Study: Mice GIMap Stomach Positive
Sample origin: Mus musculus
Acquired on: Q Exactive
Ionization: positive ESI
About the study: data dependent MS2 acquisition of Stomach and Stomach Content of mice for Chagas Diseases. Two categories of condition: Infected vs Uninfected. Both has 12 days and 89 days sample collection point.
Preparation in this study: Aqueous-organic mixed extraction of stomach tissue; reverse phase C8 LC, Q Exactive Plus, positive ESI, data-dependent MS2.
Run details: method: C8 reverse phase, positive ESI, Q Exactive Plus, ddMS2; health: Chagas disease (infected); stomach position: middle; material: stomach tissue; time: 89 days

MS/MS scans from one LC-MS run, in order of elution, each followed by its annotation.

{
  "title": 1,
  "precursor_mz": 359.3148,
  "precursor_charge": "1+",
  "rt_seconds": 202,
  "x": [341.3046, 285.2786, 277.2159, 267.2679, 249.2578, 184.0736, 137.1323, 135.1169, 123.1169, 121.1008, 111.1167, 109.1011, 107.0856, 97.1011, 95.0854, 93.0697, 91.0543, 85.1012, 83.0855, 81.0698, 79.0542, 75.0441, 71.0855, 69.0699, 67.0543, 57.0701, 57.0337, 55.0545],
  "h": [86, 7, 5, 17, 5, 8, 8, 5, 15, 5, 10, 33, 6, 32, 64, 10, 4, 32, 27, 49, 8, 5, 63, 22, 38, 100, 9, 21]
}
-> Ion C21H43O4+, likely [M+H]+ of C21H42O4; structure open. Class: Glycerolipids. (p = 0.99).
Assigned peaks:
  55.0545 C4H7+
  57.0337 C3H5O+
  57.0701 C4H9+
  67.0543 C5H7+
  69.0699 C5H9+
  71.0855 C5H11+
  75.0441 C3H7O2+
  79.0542 C6H7+
  81.0698 C6H9+
  83.0855 C6H11+
  85.1012 C6H13+
  91.0543 C7H7+
  93.0697 C7H9+
  95.0854 C7H11+
  97.1011 C7H13+
  107.0856 C8H11+
  109.1011 C8H13+
  111.1167 C8H15+
  121.1008 C9H13+
  123.1169 C9H15+
  135.1169 C10H15+
  137.1323 C10H17+
  249.2578 C18H33+ (loss of C3H10O4)
  267.2679 C18H35O+ (loss of C3H8O3)
  285.2786 C18H37O2+ (loss of C3H6O2)
  341.3046 C21H41O3+ (loss of H2O)

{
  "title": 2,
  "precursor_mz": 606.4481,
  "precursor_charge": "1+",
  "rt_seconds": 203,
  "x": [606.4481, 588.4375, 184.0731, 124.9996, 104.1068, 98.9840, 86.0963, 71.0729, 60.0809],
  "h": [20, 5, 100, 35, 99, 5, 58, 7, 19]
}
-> LPC 24:1, C32H64NO7P, [M+H]+; lysophosphatidylcholine by its class-specific fragments.
Assigned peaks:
  60.0809 C3H10N+
  86.0963 C5H12N+
  98.9840 H4O4P+
  104.1068 C5H14NO+
  124.9996 C2H6O4P+
  184.0731 C5H15NO4P+
  588.4375 C32H63NO6P+ (loss of H2O)
  606.4481 C32H65NO7P+ (precursor)

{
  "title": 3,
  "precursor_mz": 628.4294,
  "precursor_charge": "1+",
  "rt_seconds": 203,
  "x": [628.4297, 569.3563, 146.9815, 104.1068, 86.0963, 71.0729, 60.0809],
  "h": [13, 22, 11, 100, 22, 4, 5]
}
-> [M+Na]+ of LPC 24:1, C32H64NO7P. (p = 0.94).
Assigned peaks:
  60.0809 C3H10N+
  86.0963 C5H12N+
  104.1068 C5H14NO+
  146.9815 C2H5NaO4P+
  569.3563 C29H55NaO7P+ (loss of C3H9N)
  628.4297 C32H64NNaO7P+ (precursor)

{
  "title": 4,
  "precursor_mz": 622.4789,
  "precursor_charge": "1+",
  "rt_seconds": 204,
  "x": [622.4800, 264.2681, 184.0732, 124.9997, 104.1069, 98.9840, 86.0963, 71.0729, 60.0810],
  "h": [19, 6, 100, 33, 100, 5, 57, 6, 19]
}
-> The ion is C33H69NO7P+. Class: Glycerophospholipids. (p = 0.93).
Assigned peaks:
  60.0810 C3H10N+
  86.0963 C5H12N+
  98.9840 H4O4P+
  104.1069 C5H14NO+
  124.9997 C2H6O4P+
  184.0732 C5H15NO4P+
  264.2681 C18H34N+
  622.4800 C33H69NO7P+ (precursor)

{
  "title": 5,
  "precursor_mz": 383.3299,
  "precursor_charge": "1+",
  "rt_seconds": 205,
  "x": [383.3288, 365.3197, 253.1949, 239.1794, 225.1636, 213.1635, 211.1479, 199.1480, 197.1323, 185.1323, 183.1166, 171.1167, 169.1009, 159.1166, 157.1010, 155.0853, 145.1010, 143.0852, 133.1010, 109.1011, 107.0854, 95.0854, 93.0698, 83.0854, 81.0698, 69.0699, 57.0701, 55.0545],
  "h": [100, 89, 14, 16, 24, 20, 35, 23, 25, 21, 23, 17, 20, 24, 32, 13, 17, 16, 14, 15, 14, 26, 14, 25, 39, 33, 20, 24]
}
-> The ion is C27H43O+. Class: Steroids and steroid derivatives. (p = 1.00).
Assigned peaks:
  55.0545 C4H7+
  57.0701 C4H9+
  69.0699 C5H9+
  81.0698 C6H9+
  83.0854 C6H11+
  93.0698 C7H9+
  95.0854 C7H11+
  107.0854 C8H11+
  109.1011 C8H13+
  133.1010 C10H13+
  143.0852 C11H11+
  145.1010 C11H13+
  155.0853 C12H11+
  157.1010 C12H13+
  159.1166 C12H15+
  169.1009 C13H13+
  171.1167 C13H15+
  183.1166 C14H15+
  185.1323 C14H17+ (loss of C13H26O)
  197.1323 C15H17+ (loss of C12H26O)
  199.1480 C15H19+ (loss of C12H24O)
  211.1479 C16H19+ (loss of C11H24O)
  213.1635 C16H21+ (loss of C11H22O)
  225.1636 C17H21+ (loss of C10H22O)
  239.1794 C18H23+ (loss of C9H20O)
  253.1949 C19H25+ (loss of C8H18O)
  365.3197 C27H41+ (loss of H2O)
  383.3288 C27H43O+ (precursor)

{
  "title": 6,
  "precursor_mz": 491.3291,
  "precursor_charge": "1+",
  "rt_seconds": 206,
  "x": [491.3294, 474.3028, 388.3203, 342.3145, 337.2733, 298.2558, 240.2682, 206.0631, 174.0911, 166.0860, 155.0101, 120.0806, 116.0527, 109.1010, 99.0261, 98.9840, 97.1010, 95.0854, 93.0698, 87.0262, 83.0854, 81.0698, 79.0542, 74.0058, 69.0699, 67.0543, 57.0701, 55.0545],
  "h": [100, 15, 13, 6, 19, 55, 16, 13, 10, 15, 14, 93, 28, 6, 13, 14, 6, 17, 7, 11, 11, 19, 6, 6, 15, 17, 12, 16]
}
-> Ion C28H47N2O3S+, likely [M+H]+ of C28H46N2O3S; structure open. Class: Carboxylic acids and derivatives. (p = 0.92).
Structure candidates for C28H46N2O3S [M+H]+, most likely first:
  CCCCCCCCCCCCCCCC1NC(C(=O)NC(Cc2ccccc2)C(=O)O)CS1 (in silico): 0.17
  other: 0.83
Assigned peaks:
  55.0545 C4H7+
  57.0701 C4H9+
  67.0543 C5H7+
  69.0699 C5H9+
  74.0058 C2H4NS+
  79.0542 C6H7+
  81.0698 C6H9+
  83.0854 C6H11+
  87.0262 C4H7S+
  93.0698 C7H9+
  95.0854 C7H11+
  97.1010 C7H13+
  99.0261 C5H7S+
  109.1010 C8H13+
  116.0527 C5H10NS+
  120.0806 C8H10N+
  166.0860 C9H12NO2+
  174.0911 C11H12NO+
  206.0631 C11H12NOS+
  240.2682 C16H34N+
  298.2558 C18H36NS+ (loss of C10H11NO3)
  337.2733 C21H37O3+ (loss of C7H10N2S)
  342.3145 C24H40N+ (loss of C4H7NO3S)
  388.3203 C25H42NO2+ (loss of C3H5NOS)
  474.3028 C28H44NO3S+ (loss of NH3)
  491.3294 C28H47N2O3S+ (precursor)

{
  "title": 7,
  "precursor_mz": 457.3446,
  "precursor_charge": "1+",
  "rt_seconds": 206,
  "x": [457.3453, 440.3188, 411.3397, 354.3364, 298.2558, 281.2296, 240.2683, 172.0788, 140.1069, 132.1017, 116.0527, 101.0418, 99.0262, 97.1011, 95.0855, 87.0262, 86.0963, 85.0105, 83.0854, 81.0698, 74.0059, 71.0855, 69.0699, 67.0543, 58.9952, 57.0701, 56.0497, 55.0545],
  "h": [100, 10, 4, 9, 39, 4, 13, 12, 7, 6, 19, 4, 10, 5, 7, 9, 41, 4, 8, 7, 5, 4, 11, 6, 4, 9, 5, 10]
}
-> Ion C25H49N2O3S+, likely [M+H]+ of C25H48N2O3S; structure open. Class: Carboxylic acids and derivatives. (p = 0.91).
Assigned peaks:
  55.0545 C4H7+
  56.0497 C3H6N+
  57.0701 C4H9+
  58.9952 C2H3S+
  67.0543 C5H7+
  69.0699 C5H9+
  71.0855 C5H11+
  74.0059 C2H4NS+
  81.0698 C6H9+
  83.0854 C6H11+
  85.0105 C4H5S+
  86.0963 C5H12N+
  87.0262 C4H7S+
  95.0855 C7H11+
  97.1011 C7H13+
  99.0262 C5H7S+
  101.0418 C5H9S+
  116.0527 C5H10NS+
  132.1017 C6H14NO2+
  140.1069 C8H14NO+
  172.0788 C8H14NOS+
  240.2683 C16H34N+
  281.2296 C18H33S+ (loss of C7H16N2O3)
  298.2558 C18H36NS+ (loss of C7H13NO3)
  354.3364 C22H44NO2+ (loss of C3H5NOS)
  411.3397 C24H47N2OS+ (loss of CH2O2)
  440.3188 C25H46NO3S+ (loss of NH3)
  457.3453 C25H49N2O3S+ (precursor)

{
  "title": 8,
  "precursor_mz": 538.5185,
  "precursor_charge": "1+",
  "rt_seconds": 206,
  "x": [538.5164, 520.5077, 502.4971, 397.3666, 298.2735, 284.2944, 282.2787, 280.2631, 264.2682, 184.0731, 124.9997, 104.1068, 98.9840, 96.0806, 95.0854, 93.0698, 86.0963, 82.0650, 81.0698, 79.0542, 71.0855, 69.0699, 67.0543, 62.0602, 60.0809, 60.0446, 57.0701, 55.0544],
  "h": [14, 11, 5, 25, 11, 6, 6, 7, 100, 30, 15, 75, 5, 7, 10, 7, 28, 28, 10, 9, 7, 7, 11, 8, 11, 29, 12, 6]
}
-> Cer 18:1;O2/16:0, C34H67NO3, [M+H]+; ceramide by its class-specific fragments.
Assigned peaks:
  55.0544 C4H7+
  57.0701 C4H9+
  60.0446 C2H6NO+
  62.0602 C2H8NO+
  67.0543 C5H7+
  69.0699 C5H9+
  71.0855 C5H11+
  79.0542 C6H7+
  81.0698 C6H9+
  82.0650 C5H8N+
  93.0698 C7H9+
  95.0854 C7H11+
  96.0806 C6H10N+
  264.2682 C18H34N+
  280.2631 C18H34NO+
  282.2787 C18H36NO+
  284.2944 C18H38NO+
  298.2735 C18H36NO2+
  397.3666 C25H49O3+ (loss of C9H19N)
  502.4971 C34H64NO+ (loss of 2 H2O)
  520.5077 C34H66NO2+ (loss of H2O)
  538.5164 C34H68NO3+ (precursor)
